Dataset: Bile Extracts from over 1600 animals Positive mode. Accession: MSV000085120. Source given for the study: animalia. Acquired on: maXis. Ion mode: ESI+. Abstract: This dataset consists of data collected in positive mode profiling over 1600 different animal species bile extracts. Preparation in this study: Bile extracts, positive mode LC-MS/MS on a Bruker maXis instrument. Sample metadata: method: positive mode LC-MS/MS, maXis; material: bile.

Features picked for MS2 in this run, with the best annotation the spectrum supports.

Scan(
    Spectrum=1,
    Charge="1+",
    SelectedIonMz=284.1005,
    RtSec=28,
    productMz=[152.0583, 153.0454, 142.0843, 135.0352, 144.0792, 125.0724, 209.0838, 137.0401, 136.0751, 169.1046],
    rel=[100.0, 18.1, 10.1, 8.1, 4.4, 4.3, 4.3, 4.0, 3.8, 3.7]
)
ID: C10H14N5O5+; most likely C10H13N5O5 as [M+H]+. No structure assigned. Class: Purine nucleosides.
Structure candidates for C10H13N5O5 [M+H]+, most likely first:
- Guanosine, Nc1nc2c(ncn2C2OC(CO)C(O)C2O)c(=O)[nH]1 0.40
- not listed 0.60

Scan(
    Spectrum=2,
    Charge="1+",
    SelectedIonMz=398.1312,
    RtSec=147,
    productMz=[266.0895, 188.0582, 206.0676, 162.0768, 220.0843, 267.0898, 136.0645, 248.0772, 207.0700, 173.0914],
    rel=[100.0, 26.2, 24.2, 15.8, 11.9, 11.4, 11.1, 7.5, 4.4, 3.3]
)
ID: C15H20N5O8+; most likely C15H19N5O8 as [M+H]+. No structure assigned.
Structure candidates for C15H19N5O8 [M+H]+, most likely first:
- COC(=O)C(CC(=O)O)Nc1ncnc2c1ncn2C1OC(CO)C(O)C1O (in silico) 0.16
- COC(=O)CC(Nc1ncnc2c1ncn2C1OC(CO)C(O)C1O)C(=O)O (in silico) 0.06
- not listed 0.78

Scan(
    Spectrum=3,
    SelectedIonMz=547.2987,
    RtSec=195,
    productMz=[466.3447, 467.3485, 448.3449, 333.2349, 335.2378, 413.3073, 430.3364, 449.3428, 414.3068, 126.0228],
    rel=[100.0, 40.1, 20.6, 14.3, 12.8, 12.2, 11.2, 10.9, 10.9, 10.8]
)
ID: Unknown.

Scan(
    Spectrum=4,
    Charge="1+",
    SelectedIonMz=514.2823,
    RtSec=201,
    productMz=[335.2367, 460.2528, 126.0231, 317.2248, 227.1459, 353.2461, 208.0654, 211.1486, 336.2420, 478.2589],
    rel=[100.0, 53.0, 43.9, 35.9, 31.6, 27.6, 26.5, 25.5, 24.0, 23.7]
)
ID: [M+H]+ of C26H43NO7S; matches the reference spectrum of CC(CCC(=O)NCCS(=O)(=O)O)C1CCC2C3C(O)CC4CC(=O)CCC4(C)C3CC(O)C12C.

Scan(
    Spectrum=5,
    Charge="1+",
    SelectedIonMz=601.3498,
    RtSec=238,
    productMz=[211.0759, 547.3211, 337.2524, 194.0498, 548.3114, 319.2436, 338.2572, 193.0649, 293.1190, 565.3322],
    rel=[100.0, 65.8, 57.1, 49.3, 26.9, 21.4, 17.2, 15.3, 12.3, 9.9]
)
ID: Formula only (level 4): ion C30H53N2O8S+; adduct uncertain.

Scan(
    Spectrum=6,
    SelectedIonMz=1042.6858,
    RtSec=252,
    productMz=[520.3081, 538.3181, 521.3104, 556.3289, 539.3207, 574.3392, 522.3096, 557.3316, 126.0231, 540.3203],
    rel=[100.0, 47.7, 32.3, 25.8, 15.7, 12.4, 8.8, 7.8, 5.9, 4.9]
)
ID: No annotation.

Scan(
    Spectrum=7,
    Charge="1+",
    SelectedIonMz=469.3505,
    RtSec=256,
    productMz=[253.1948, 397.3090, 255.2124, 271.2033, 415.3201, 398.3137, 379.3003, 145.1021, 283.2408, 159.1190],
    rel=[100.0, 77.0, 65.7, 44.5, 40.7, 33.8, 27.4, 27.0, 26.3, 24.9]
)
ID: C27H49O6+; most likely C27H48O6 as [M+H]+. No structure assigned.
Structure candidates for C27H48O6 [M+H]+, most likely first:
- CC(C(O)CCC(C)(O)CO)C1CCC2C3C(O)CC4CC(O)CCC4(C)C3CC(O)C12C (in silico) 0.09
- CC(C(O)CCC(CO)CO)C1CCC2C3C(O)CC4CC(O)CCC4(C)C3CC(O)C12C (in silico) 0.04
- not listed 0.87

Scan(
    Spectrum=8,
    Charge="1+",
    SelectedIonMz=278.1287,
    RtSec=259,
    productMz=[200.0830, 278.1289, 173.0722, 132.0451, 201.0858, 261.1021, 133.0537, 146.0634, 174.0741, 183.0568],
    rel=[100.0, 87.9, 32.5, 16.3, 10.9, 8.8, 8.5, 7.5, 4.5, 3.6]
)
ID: [M+H]+ of C17H15N3O. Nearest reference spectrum Coelenteramine, Nc1ncc(-c2ccc(O)cc2)nc1Cc1ccccc1; the fit is partial, so an isomer is as likely.

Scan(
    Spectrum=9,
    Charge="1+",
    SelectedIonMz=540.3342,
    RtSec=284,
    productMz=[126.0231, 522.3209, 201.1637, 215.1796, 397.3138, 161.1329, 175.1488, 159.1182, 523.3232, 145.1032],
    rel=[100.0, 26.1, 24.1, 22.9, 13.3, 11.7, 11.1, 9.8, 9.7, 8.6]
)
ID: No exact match. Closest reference: Taurodeoxycholic acid, CC(CCC(=O)NCCS(=O)(=O)O)C1CCC2C3CCC4CC(O)CCC4(C)C3CC(O)C12C ([M+H-H2O]+ 482.2935), shifted by +58.0419 (+C3H6O). That gives C29H50NO6S+. The scaffold is a hypothesis.

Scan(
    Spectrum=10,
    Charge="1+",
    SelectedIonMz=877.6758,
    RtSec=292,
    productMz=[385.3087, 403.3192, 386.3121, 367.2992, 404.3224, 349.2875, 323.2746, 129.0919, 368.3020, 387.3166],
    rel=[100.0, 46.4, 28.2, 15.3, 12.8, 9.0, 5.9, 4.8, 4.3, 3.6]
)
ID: The ion is C52H93O10+. Class: Steroids and steroid derivatives.
Structure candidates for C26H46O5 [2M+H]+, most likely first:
- CC(O)C(O)CCC(C)C1CCC2C3C(O)CC4CC(O)CCC4(C)C3CC(O)C12C 0.21
- CC(CCC(O)CCO)C1CCC2C3C(O)CC4CC(O)CCC4(C)C3CC(O)C12C 0.11
- not listed 0.68

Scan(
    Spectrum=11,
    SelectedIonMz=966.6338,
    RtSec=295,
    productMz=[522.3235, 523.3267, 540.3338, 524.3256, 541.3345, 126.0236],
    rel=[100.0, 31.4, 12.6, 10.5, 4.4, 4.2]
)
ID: Unknown.

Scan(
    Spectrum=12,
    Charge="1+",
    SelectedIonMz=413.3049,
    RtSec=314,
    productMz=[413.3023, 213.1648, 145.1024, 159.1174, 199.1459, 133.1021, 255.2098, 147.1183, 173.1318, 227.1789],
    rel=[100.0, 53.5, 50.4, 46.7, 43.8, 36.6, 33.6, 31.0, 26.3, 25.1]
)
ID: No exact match. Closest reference: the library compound, CC(C=CC(=O)O)C1CCC2C3CCC4CC(O)CCC4(C)C3CC(O)C12C ([M+H-2H2O]+ 355.2632), shifted by +58.0419 (+C3H6O). Ion formula C27H41O3+. Treat the relationship as a lead only.

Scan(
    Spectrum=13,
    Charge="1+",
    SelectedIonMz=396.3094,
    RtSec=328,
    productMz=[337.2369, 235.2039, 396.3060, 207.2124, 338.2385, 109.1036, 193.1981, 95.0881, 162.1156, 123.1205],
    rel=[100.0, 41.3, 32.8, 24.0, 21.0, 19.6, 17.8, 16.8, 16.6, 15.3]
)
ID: The ion is C23H42NO4+.

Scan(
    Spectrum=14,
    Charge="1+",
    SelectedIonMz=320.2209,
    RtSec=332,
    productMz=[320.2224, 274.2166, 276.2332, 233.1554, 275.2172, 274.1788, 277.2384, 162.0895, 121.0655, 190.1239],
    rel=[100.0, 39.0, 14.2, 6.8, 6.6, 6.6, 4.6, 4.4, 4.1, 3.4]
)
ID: The ion is C19H30NO3+.

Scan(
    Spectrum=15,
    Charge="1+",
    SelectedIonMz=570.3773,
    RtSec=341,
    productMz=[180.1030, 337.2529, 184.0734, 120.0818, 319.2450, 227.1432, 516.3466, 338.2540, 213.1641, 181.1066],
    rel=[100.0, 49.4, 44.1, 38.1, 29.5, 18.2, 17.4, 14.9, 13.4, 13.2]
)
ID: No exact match. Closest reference: Phe-CA, CC(CCC(=O)NC(Cc1ccccc1)C(=O)O)C1CCC2C3C(O)CC4CC(O)CCC4(C)C3CC(O)C12C ([M+H]+ 556.3633), shifted by +14.0157 (+CH2). Ion C34H52NO6+, neutral C34H51NO6. Reads as one more CH2 (methylated form or homolog). The link is tentative.

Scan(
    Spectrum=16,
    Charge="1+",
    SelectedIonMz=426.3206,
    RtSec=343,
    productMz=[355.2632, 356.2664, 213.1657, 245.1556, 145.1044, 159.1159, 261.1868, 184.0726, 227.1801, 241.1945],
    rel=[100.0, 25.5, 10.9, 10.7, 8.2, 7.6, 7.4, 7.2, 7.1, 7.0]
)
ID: The ion is C24H44NO5+. This ion alone may not settle the call.

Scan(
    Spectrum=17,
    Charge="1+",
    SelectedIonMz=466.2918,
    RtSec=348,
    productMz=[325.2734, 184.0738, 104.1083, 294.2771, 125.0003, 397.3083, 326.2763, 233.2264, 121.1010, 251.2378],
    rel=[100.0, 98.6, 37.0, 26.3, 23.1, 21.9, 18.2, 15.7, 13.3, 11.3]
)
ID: The ion is C22H45NO7P+.

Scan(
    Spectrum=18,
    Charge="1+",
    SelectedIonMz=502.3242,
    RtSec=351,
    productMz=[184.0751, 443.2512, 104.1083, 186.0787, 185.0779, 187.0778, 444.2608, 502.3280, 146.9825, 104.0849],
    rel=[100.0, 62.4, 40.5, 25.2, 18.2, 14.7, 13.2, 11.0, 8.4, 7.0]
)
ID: The ion is C24H50NNaO6P+. Class: Glycerophospholipids.

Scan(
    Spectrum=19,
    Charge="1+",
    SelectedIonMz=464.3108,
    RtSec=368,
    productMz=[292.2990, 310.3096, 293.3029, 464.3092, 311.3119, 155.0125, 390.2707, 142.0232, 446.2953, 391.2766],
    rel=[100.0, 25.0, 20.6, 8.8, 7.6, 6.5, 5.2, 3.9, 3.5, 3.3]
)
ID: Tentative: LPE O-18:2 (C23H46NO6P, [M+H]+).

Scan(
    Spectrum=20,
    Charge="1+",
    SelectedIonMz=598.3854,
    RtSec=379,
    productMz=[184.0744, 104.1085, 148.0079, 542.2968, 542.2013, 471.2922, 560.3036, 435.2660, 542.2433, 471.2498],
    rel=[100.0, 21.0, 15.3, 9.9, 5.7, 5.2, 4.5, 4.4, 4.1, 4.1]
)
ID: Fragments are those of a lysophosphatidylcholine. Mass fits LPC 24:5, C32H56NO7P, as [M+H]+. Double-bond position and branching are not determined.

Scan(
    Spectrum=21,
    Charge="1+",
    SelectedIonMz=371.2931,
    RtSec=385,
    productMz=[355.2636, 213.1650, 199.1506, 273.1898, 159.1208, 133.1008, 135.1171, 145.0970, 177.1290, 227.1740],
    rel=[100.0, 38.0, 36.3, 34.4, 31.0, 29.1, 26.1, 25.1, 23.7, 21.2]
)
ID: The ion is C25H39O2+.

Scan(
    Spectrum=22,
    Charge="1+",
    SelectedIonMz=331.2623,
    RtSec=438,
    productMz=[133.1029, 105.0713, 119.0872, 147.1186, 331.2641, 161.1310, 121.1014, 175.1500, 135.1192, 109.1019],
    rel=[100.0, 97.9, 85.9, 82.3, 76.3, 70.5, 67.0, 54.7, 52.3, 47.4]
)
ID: The ion is C22H35O2+.

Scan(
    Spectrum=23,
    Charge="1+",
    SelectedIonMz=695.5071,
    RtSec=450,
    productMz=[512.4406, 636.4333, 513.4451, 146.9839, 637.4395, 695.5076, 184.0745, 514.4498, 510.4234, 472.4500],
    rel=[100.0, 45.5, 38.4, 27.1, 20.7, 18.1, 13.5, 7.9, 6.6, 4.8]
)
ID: C37H73N2NaO6P+; most likely C37H73N2O6P as [M+Na]+. No structure assigned.

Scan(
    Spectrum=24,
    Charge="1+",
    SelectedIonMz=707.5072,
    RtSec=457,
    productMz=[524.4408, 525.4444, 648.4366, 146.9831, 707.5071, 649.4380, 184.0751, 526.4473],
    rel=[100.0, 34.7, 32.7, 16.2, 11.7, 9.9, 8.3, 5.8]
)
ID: Lipid SM 33:3;O2 (C38H73N2O6P, [M+Na]+); chains and positions are not fixed.

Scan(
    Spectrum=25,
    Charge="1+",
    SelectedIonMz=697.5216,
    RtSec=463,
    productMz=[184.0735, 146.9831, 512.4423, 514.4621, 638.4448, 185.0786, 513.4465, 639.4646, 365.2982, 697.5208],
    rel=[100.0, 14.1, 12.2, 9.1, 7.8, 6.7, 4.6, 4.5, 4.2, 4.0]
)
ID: The ion is C37H75N2NaO6P+.

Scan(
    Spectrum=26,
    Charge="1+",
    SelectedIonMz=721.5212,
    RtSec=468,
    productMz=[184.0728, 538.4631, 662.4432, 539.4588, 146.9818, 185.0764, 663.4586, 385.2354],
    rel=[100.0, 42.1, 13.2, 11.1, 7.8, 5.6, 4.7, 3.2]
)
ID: The ion is C39H75N2NaO6P+.
